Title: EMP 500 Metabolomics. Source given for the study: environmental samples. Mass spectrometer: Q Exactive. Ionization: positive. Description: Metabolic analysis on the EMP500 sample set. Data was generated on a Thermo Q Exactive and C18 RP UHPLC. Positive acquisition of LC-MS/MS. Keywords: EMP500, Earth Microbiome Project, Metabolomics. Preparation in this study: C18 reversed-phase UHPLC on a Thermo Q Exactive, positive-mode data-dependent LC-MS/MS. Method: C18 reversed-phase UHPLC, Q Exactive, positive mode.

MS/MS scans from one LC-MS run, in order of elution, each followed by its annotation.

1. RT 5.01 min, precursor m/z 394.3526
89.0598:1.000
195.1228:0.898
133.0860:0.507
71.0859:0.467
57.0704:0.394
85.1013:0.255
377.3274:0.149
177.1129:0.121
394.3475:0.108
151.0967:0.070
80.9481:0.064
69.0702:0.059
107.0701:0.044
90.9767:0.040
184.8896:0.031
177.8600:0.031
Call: C21H48NO5+; most likely C21H44O5 as [M+NH4]+. No structure assigned. (p = 0.98).
Peak formulas, by exact mass: 57.0704: C4H9+; 69.0702: C5H9+; 71.0859: C5H11+; 85.1013: C6H13+; 107.0701: C4H11O3+; 151.0967: C6H15O4+; 195.1228: C8H19O5+; 377.3274: C21H45O5+ loss of NH3
Ranked candidates for C21H44O5 [M+NH4]+: 2-[2-[2-(2-tridecoxyethoxy)ethoxy]ethoxy]ethanol, CCCCCCCCCCCCCOCCOCCOCCOCCO, p=30%; 2-[2-[2-[2-(11-methyldodecoxy)ethoxy]ethoxy]ethoxy]ethanol, CC(C)CCCCCCCCCCOCCOCCOCCOCCO, p=5%; not listed, p=65%

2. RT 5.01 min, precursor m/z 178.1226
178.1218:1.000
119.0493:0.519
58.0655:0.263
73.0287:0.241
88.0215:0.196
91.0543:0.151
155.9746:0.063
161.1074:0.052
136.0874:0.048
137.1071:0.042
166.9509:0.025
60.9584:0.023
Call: The ion is C11H16NO+. (p = 1.00).
Peak formulas, by exact mass: 58.0655: C3H8N+; 91.0543: C7H7+ loss of C4H9NO; 119.0493: C8H7O+ loss of C3H9N; 178.1218: C11H16NO+ precursor
Ranked candidates for C11H16NO [M]+: trimethyl(phenacyl)azanium, C[N+](C)(C)CC(=O)c1ccccc1, p=40%; (2-formylphenyl)methyl-trimethylazanium, C[N+](C)(C)Cc1ccccc1C=O, p=14%; (3-formylphenyl)methyl-trimethylazanium, C[N+](C)(C)Cc1cccc(C=O)c1, p=10%; (4-formylphenyl)methyl-trimethylazanium, C[N+](C)(C)Cc1ccc(C=O)cc1, p=3%; not listed, p=33%

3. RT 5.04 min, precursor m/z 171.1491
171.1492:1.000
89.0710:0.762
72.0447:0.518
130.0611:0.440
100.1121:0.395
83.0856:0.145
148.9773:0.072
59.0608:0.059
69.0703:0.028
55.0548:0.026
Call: C9H19N2O+; most likely C9H18N2O as [M+H]+. No structure assigned. (p = 0.94).
Peak formulas, by exact mass: 59.0608: C2H7N2+; 72.0447: C3H6NO+ loss of C6H13N; 83.0856: C6H11+ loss of C3H8N2O; 89.0710: C3H9N2O+ loss of C6H10; 100.1121: C6H14N+ loss of C3H5NO; 171.1492: C9H19N2O+ precursor

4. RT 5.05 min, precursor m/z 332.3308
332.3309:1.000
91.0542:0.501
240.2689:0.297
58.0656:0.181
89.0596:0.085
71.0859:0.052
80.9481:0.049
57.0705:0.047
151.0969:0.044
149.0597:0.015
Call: Benzyl-dimethyl-tetradecylammonium, CCCCCCCCCCCCCC[N+](C)(C)Cc1ccccc1 or a close isomer (C23H42N, [M]+). (p = 0.96).
Peak formulas, by exact mass: 57.0705: C4H9+; 58.0656: C3H8N+; 71.0859: C5H11+; 91.0542: C7H7+; 240.2689: C16H34N+ loss of C7H8; 332.3309: C23H42N+ precursor
Ranked candidates for C23H42N [M]+: Benzyl-dimethyl-tetradecylammonium, CCCCCCCCCCCCCC[N+](C)(C)Cc1ccccc1, p=96%; not listed, p=4%

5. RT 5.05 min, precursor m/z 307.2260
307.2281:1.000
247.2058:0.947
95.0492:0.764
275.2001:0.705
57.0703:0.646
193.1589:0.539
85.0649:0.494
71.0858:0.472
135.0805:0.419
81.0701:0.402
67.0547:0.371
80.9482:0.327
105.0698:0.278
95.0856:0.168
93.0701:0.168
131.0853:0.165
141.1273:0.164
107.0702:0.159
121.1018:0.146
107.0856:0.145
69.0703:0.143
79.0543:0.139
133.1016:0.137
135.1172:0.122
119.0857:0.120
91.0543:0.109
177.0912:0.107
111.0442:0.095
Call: The ion is C19H31O3+. (p = 0.99).
Peak formulas, by exact mass: 57.0703: C4H9+; 67.0547: C5H7+; 69.0703: C5H9+; 71.0858: C5H11+; 79.0543: C6H7+; 81.0701: C6H9+; 85.0649: C5H9O+; 91.0543: C7H7+; 93.0701: C7H9+; 95.0492: C6H7O+; 95.0856: C7H11+; 105.0698: C8H9+; 107.0702: C4H11O3+; 107.0856: C8H11+; 111.0442: C6H7O2+; 119.0857: C9H11+; 121.1018: C9H13+; 131.0853: C10H11+; 133.1016: C10H13+; 135.0805: C9H11O+; 135.1172: C10H15+; 141.1273: C9H17O+; 177.0912: C11H13O2+; 193.1589: C13H21O+; 247.2058: C17H27O+ loss of C2H4O2; 275.2001: C18H27O2+ loss of CH4O; 307.2281: C19H31O3+ precursor
Ranked candidates for C19H30O3 [M+H]+: CCCCCCCCc1ccc(C=CCCCC(=O)OC)o1 (in silico), p=13%; not listed, p=87%

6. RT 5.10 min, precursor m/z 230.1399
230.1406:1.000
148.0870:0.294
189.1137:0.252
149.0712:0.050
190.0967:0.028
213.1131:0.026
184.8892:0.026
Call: The ion is C12H16N5+. (p = 0.94).
Peak formulas, by exact mass: 148.0870: C8H10N3+ loss of C4H6N2; 189.1137: C10H13N4+ loss of C2H3N; 213.1131: C12H13N4+ loss of NH3; 230.1406: C12H16N5+ precursor

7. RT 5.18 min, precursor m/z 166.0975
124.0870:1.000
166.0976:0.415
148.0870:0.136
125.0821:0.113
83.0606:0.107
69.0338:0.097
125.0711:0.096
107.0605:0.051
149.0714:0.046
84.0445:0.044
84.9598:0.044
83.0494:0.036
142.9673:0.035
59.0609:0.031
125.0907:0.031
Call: C8H12N3O+; most likely C8H11N3O as [M+H]+. No structure assigned. (p = 0.87).
Peak formulas, by exact mass: 69.0338: C4H5O+ loss of C4H7N3; 83.0606: C4H7N2+ loss of C4H5NO; 84.0445: C4H6NO+ loss of C4H6N2; 107.0605: C6H7N2+ loss of C2H5NO; 124.0870: C6H10N3+ loss of C2H2O; 125.0711: C6H9N2O+ loss of C2H3N; 148.0870: C8H10N3+ loss of H2O; 149.0714: C8H9N2O+ loss of NH3; 166.0976: C8H12N3O+ precursor
Ranked candidates for C8H11N3O [M+H]+: N-(2,5-dimethylpyrimidin-4-yl)acetamide, CC(=O)Nc1nc(C)ncc1C (in silico), p=9%; CC(=O)Nc1cnc(C)nc1C (in silico), p=4%; CC(=O)Nc1nc(C)cnc1C (in silico), p=4%; not listed, p=83%

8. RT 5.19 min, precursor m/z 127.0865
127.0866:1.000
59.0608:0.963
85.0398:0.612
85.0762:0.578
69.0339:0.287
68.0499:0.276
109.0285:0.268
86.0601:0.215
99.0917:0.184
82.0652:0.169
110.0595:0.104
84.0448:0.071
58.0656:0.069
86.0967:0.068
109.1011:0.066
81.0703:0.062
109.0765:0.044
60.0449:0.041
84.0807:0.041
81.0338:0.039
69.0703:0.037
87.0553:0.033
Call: The ion is C6H11N2O+. (p = 1.00).
Peak formulas, by exact mass: 58.0656: C3H8N+ loss of C3H3NO; 59.0608: C2H7N2+ loss of C4H4O; 60.0449: C2H6NO+ loss of C4H5N; 68.0499: C4H6N+ loss of C2H5NO; 69.0339: C4H5O+ loss of C2H6N2; 81.0338: C5H5O+ loss of CH6N2; 82.0652: C5H8N+ loss of CH3NO; 84.0448: C4H6NO+ loss of C2H5N; 84.0807: C5H10N+ loss of HNCO; 85.0398: C3H5N2O+ loss of C3H6; 85.0762: C4H9N2+ loss of C2H2O; 86.0601: C4H8NO+ loss of C2H3N; 99.0917: C5H11N2+ loss of CO; 109.0765: C6H9N2+ loss of H2O; 110.0595: C6H8NO+ loss of NH3; 127.0866: C6H11N2O+ precursor

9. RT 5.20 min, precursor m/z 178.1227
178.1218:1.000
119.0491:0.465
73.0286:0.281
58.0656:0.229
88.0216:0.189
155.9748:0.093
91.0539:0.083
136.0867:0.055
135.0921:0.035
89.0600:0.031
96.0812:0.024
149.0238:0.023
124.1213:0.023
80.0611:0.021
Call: The ion is C11H16NO+. (p = 1.00).
Peak formulas, by exact mass: 58.0656: C3H8N+; 91.0539: C7H7+ loss of C4H9NO; 96.0812: C6H10N+ loss of C5H6O; 119.0491: C8H7O+ loss of C3H9N; 178.1218: C11H16NO+ precursor
Ranked candidates for C11H16NO [M]+: trimethyl(phenacyl)azanium, C[N+](C)(C)CC(=O)c1ccccc1, p=40%; (2-formylphenyl)methyl-trimethylazanium, C[N+](C)(C)Cc1ccccc1C=O, p=14%; (3-formylphenyl)methyl-trimethylazanium, C[N+](C)(C)Cc1cccc(C=O)c1, p=10%; (4-formylphenyl)methyl-trimethylazanium, C[N+](C)(C)Cc1ccc(C=O)cc1, p=3%; not listed, p=33%

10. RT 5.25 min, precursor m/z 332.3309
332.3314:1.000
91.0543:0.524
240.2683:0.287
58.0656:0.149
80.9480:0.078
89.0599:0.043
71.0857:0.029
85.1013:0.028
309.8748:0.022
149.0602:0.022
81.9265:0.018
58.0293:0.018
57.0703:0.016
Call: Benzyl-dimethyl-tetradecylammonium, CCCCCCCCCCCCCC[N+](C)(C)Cc1ccccc1 or a close isomer (C23H42N, [M]+). (p = 0.95).
Peak formulas, by exact mass: 58.0656: C3H8N+; 71.0857: C5H11+; 85.1013: C6H13+; 91.0543: C7H7+; 240.2683: C16H34N+ loss of C7H8; 332.3314: C23H42N+ precursor
Ranked candidates for C23H42N [M]+: Benzyl-dimethyl-tetradecylammonium, CCCCCCCCCCCCCC[N+](C)(C)Cc1ccccc1, p=95%; not listed, p=5%

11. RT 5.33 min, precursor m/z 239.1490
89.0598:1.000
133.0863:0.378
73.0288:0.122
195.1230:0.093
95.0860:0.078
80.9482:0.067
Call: The ion is C10H23O6+. Class: Organooxygen compounds. (p = 0.99).
Peak formulas, by exact mass: 73.0288: C3H5O2+; 89.0598: C4H9O2+; 95.0860: C7H11+; 133.0863: C6H13O3+; 195.1230: C8H19O5+ loss of C2H4O

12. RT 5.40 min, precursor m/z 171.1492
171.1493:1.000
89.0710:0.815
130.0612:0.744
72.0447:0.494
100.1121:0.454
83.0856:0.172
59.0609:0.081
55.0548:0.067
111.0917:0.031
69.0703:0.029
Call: C9H19N2O+; most likely C9H18N2O as [M+H]+. No structure assigned. (p = 0.93).
Peak formulas, by exact mass: 55.0548: C4H7+; 59.0609: C2H7N2+; 72.0447: C3H6NO+ loss of C6H13N; 83.0856: C6H11+ loss of C3H8N2O; 89.0710: C3H9N2O+ loss of C6H10; 100.1121: C6H14N+ loss of C3H5NO; 171.1493: C9H19N2O+ precursor
